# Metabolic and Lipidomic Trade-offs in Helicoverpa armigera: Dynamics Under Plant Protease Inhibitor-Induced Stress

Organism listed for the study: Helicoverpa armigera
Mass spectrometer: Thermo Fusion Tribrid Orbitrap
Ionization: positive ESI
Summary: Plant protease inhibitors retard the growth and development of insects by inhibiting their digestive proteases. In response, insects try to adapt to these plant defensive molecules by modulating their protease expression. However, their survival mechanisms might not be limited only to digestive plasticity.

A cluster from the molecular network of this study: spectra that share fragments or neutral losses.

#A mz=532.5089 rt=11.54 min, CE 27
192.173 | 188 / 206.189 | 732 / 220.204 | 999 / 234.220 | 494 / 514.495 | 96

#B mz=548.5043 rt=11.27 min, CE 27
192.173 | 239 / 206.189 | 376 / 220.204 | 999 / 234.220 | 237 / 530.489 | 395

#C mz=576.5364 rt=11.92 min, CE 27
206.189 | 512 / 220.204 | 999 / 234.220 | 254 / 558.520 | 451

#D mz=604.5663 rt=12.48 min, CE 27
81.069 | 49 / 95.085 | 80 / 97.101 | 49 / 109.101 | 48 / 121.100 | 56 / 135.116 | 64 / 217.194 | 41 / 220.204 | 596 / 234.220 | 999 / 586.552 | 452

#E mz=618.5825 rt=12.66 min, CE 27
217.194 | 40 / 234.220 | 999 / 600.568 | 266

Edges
D vs C: delta m/z 28.030, +C2H4
E vs D: delta m/z 14.016, +CH2
C vs B: delta m/z 28.032, +C2H4
C vs A: delta m/z 44.027, +C2H4O

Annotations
D: C39H74NO3+; most likely C39H73NO3 as [M+H]+. No structure assigned.
C: Main product ions: 558.520 C37H68NO2+, 234.220 C16H28N+, 220.204 C15H26N+, 206.189 C14H24N+. Composition C37H70NO3+; not identified further. (p = 0.99)
E: Composition C40H76NO3+; not identified further. Likely class: Sphingolipids.
B: Composition C35H66NO3+; not identified further.
A: Composition C35H66NO2+; not identified further. Likely class: Fatty Acyls.
